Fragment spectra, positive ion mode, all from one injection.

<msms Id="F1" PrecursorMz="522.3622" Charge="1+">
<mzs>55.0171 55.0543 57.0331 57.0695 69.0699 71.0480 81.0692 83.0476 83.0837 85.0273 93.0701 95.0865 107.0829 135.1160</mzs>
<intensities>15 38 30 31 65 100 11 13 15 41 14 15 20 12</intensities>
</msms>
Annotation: Likely formula C26H48O9 ([M+NH4]+, ion C26H52NO9+). Class: Fatty Acyls. Estimated probability 0.97. Elutes at 2.4 min.
Possible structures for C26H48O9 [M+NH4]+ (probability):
Rha-C10-C10, CCCCCCCC(CC(=O)O)OC(=O)CC(CCCCCCC)OC1OC(C)C(O)C(O)C1O 0.30
other 0.70
Peak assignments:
m/z 135.1160 C10H15+
m/z 95.0865 C7H11+
m/z 93.0701 C7H9+
m/z 85.0273 C4H5O2+
m/z 83.0837 C6H11+
m/z 83.0476 C5H7O+
m/z 81.0692 C6H9+
m/z 71.0480 C4H7O+
m/z 69.0699 C5H9+
m/z 57.0695 C4H9+
m/z 57.0331 C3H5O+
m/z 55.0543 C4H7+
m/z 55.0171 C3H3O+

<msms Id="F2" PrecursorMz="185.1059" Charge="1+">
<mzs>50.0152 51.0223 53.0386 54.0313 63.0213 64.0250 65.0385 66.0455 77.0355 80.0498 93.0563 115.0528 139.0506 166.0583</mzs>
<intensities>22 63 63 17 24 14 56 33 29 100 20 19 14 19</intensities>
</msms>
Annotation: Likely formula C12H12N2 ([M+H]+, ion C12H13N2+). Estimated probability 0.97. Elutes at 1.8 min.
Peak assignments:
m/z 115.0528 C9H7+
m/z 80.0498 C5H6N+
m/z 65.0385 C5H5+
m/z 63.0213 C5H3+
m/z 53.0386 C4H5+
m/z 51.0223 C4H3+

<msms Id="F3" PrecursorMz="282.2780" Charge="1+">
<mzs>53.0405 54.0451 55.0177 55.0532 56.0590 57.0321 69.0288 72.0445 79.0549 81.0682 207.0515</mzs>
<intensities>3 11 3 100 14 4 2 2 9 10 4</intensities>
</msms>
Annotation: The ion is C18H36NO+. Class: Fatty Acyls. Estimated probability 1.00. Elutes at 2.9 min.
Peak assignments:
m/z 81.0682 C6H9+
m/z 79.0549 C6H7+
m/z 57.0321 C3H5O+
m/z 55.0532 C4H7+

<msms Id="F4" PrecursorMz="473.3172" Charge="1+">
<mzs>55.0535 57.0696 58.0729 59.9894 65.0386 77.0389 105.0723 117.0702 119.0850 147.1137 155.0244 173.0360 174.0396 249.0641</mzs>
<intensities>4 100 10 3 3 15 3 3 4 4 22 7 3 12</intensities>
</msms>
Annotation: The ion is C29H46O3P+. Class: Benzene and substituted derivatives. Estimated probability 0.98. Elutes at 3.1 min.
Peak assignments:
m/z 249.0641 C13H14O3P+
m/z 173.0360 C7H10O3P+
m/z 77.0389 C6H5+
m/z 57.0696 C4H9+

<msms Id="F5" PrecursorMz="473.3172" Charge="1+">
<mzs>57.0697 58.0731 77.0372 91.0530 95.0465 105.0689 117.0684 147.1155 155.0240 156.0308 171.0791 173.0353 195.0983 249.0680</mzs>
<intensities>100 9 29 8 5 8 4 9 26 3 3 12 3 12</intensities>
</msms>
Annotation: The ion is C29H46O3P+. Class: Benzene and substituted derivatives. Estimated probability 0.98. Elutes at 3.1 min.
Peak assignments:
m/z 173.0353 C7H10O3P+
m/z 147.1155 C11H15+
m/z 117.0684 C9H9+
m/z 105.0689 C8H9+
m/z 91.0530 C7H7+
m/z 77.0372 C6H5+
m/z 57.0697 C4H9+

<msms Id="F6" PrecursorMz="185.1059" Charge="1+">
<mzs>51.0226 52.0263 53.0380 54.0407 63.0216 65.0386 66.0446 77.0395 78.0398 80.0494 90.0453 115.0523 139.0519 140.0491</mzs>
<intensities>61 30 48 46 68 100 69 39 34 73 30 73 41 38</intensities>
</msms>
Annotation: Likely formula C12H12N2 ([M+H]+, ion C12H13N2+). Estimated probability 0.97. Elutes at 1.8 min.
Possible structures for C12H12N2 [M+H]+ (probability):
N-Phenyl-1,4-benzenediamine, Nc1ccc(Nc2ccccc2)cc1 0.13
2-N-phenylbenzene-1,2-diamine, Nc1ccccc1Nc1ccccc1 0.07
other 0.80
Peak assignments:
m/z 140.0491 C10H6N+
m/z 115.0523 C9H7+
m/z 80.0494 C5H6N+
m/z 77.0395 C6H5+
m/z 65.0386 C5H5+
m/z 63.0216 C5H3+
m/z 53.0380 C4H5+
m/z 51.0226 C4H3+

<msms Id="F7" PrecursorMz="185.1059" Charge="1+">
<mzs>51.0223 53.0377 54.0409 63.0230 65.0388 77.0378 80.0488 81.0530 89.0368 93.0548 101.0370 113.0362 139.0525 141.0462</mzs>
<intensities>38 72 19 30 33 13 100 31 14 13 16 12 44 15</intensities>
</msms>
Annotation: Likely formula C12H12N2 ([M+H]+, ion C12H13N2+). Estimated probability 0.98. Elutes at 1.8 min.
Peak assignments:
m/z 139.0525 C11H7+
m/z 101.0370 C8H5+
m/z 89.0368 C7H5+
m/z 80.0488 C5H6N+
m/z 77.0378 C6H5+
m/z 65.0388 C5H5+
m/z 63.0230 C5H3+
m/z 53.0377 C4H5+
m/z 51.0223 C4H3+

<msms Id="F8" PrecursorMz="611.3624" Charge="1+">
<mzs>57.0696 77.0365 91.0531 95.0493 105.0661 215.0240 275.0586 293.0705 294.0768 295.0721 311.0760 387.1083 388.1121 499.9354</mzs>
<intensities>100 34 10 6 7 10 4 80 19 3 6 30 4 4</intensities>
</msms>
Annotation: Likely formula C40H51O3P ([M+H]+, ion C40H52O3P+). Class: Benzene and substituted derivatives. Estimated probability 0.96. Elutes at 3.3 min.
Possible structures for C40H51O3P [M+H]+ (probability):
CC(C)(C)c1ccc(OP(=O)(Oc2ccc(C(C)(C)C)cc2C(C)(C)C)c2ccc(-c3ccccc3)cc2)c(C(C)(C)C)c1 0.07
CC(C)(C)c1ccc(OP(Oc2ccccc2-c2ccccc2)Oc2ccc(C(C)(C)C)cc2C(C)(C)C)c(C(C)(C)C)c1 (in silico) 0.05
CC(C)(C)c1ccc(OP(Oc2ccc(-c3ccccc3)cc2)Oc2ccc(C(C)(C)C)cc2C(C)(C)C)c(C(C)(C)C)c1 (in silico) 0.03
other 0.85
Peak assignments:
m/z 91.0531 C7H7+
m/z 57.0696 C4H9+

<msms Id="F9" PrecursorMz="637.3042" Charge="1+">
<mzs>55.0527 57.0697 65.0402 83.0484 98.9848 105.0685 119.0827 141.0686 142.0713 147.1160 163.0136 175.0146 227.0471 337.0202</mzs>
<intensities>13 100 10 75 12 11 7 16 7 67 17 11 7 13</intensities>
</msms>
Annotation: C23H46N6NaO13+ fits the precursor and fragments; [M+Na]+ of C23H46N6O13. Structure not assigned. Elutes at 2.8 min.
Peak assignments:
m/z 147.1160 C11H15+
m/z 83.0484 C5H7O+
m/z 57.0697 C4H9+
m/z 55.0527 C4H7+

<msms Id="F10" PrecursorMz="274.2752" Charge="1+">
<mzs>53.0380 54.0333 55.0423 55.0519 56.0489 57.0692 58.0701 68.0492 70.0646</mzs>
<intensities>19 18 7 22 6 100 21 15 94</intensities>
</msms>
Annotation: Level 3: C16H35NO2 | [M+H]+ | Lauryldiethanolamine or isomer | CCCCCCCCCCCCN(CCO)CCO Chain isomers are possible. Elutes at 1.9 min.
Peak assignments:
m/z 70.0646 C4H8N+
m/z 68.0492 C4H6N+
m/z 57.0692 C4H9+
m/z 56.0489 C3H6N+

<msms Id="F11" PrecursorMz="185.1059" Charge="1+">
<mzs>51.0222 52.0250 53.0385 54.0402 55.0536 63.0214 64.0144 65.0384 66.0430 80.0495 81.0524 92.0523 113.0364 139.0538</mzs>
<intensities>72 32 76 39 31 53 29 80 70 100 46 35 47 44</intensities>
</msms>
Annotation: Likely formula C12H12N2 ([M+H]+, ion C12H13N2+). Estimated probability 0.96. Elutes at 1.8 min.
Peak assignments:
m/z 139.0538 C11H7+
m/z 80.0495 C5H6N+
m/z 65.0384 C5H5+
m/z 63.0214 C5H3+
m/z 55.0536 C4H7+
m/z 53.0385 C4H5+
m/z 51.0222 C4H3+

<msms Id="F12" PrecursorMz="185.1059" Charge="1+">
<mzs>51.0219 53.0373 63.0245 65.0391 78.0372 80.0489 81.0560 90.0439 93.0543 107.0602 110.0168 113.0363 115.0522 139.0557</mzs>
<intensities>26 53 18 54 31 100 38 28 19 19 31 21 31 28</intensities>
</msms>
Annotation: Likely formula C12H12N2 ([M+H]+, ion C12H13N2+). Estimated probability 0.93. Elutes at 1.8 min.
Possible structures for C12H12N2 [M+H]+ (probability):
2-N-phenylbenzene-1,2-diamine, Nc1ccccc1Nc1ccccc1 0.17
N-Phenyl-1,4-benzenediamine, Nc1ccc(Nc2ccccc2)cc1 0.05
other 0.78
Peak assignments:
m/z 115.0522 C9H7+
m/z 107.0602 C6H7N2+
m/z 80.0489 C5H6N+
m/z 65.0391 C5H5+
m/z 53.0373 C4H5+
m/z 51.0219 C4H3+

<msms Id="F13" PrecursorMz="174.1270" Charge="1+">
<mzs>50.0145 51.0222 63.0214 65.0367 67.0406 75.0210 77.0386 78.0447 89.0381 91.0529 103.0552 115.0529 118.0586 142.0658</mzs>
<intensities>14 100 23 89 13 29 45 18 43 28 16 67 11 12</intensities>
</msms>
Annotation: The ion is C12H16N+. Estimated probability 1.00. Elutes at 2.5 min.
Peak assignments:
m/z 115.0529 C9H7+
m/z 103.0552 C8H7+
m/z 91.0529 C7H7+
m/z 89.0381 C7H5+
m/z 77.0386 C6H5+
m/z 63.0214 C5H3+
m/z 51.0222 C4H3+

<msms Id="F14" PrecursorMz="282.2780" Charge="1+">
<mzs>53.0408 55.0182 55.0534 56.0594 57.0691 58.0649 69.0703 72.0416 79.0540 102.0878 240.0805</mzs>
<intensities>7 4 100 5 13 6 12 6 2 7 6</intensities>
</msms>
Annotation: The ion is C18H36NO+. Class: Fatty Acyls. Estimated probability 1.00. Elutes at 3.0 min.
Peak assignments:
m/z 69.0703 C5H9+
m/z 58.0649 C3H8N+
m/z 57.0691 C4H9+
m/z 55.0534 C4H7+

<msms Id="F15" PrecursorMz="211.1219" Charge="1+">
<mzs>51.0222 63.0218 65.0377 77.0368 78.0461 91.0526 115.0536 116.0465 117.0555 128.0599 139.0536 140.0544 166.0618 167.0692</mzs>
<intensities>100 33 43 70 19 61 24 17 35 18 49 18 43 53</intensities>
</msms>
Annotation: Likely formula C14H14N2 ([M+H]+, ion C14H15N2+). Estimated probability 0.88. Elutes at 1.8 min.
Possible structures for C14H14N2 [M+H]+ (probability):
N,N-diphenylaziridin-1-amine, c1ccc(N(c2ccccc2)N2CC2)cc1 0.07
2-ethenyl-1,1-diphenylhydrazine, C=CNN(c1ccccc1)c1ccccc1 0.05
other 0.88
Peak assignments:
m/z 139.0536 C11H7+
m/z 115.0536 C9H7+
m/z 91.0526 C7H7+
m/z 77.0368 C6H5+
m/z 65.0377 C5H5+
m/z 63.0218 C5H3+
m/z 51.0222 C4H3+

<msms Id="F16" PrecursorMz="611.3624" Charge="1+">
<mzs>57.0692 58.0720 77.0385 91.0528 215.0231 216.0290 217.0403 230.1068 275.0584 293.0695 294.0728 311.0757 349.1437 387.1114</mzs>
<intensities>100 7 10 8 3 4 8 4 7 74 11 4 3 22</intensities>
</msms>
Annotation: Likely formula C40H51O3P ([M+H]+, ion C40H52O3P+). Class: Benzene and substituted derivatives. Estimated probability 0.97. Elutes at 3.2 min.
Possible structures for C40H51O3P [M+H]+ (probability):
CC(C)(C)c1ccc(OP(=O)(Oc2ccc(C(C)(C)C)cc2C(C)(C)C)c2ccc(-c3ccccc3)cc2)c(C(C)(C)C)c1 0.07
CC(C)(C)c1ccc(OP(Oc2ccccc2-c2ccccc2)Oc2ccc(C(C)(C)C)cc2C(C)(C)C)c(C(C)(C)C)c1 (in silico) 0.05
CC(C)(C)c1ccc(OP(Oc2ccc(-c3ccccc3)cc2)Oc2ccc(C(C)(C)C)cc2C(C)(C)C)c(C(C)(C)C)c1 (in silico) 0.03
other 0.85
Peak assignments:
m/z 387.1114 C24H20O3P+
m/z 91.0528 C7H7+
m/z 77.0385 C6H5+
m/z 57.0692 C4H9+

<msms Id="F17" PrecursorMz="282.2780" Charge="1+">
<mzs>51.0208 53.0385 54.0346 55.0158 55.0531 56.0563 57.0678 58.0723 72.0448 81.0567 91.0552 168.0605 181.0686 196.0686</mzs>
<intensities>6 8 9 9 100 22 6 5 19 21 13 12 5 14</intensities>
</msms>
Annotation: The ion is C18H36NO+. Estimated probability 0.98. Elutes at 3.0 min.
Peak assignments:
m/z 91.0552 C7H7+
m/z 72.0448 C3H6NO+
m/z 55.0531 C4H7+
m/z 54.0346 C3H4N+
m/z 53.0385 C4H5+

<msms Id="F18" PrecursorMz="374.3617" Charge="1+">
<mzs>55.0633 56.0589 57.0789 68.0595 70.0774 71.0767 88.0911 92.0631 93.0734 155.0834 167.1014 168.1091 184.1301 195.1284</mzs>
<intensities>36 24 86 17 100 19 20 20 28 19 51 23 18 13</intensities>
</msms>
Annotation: No confident match or formula. Elutes at 2.5 min.

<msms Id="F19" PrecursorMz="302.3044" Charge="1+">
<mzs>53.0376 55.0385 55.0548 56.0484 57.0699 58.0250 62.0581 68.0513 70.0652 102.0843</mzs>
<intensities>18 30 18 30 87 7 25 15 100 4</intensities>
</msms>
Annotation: The ion is C18H40NO2+. Class: Organonitrogen compounds. Estimated probability 1.00. Elutes at 2.2 min.
Possible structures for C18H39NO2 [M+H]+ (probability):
2,2'-(Tetradecylimino)diethanol, CCCCCCCCCCCCCCN(CCO)CCO 0.36
other 0.64
Peak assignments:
m/z 70.0652 C4H8N+
m/z 57.0699 C4H9+
m/z 56.0484 C3H6N+
m/z 55.0548 C4H7+
m/z 53.0376 C4H5+

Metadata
Sample origin: Antarctic bacteria
Mass spectrometer: Agilent QTOF
Medium: ES
Data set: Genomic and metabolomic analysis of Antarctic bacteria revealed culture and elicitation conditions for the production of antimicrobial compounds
Keywords: Metabolome, Antarctic, Bacteria
MassIVE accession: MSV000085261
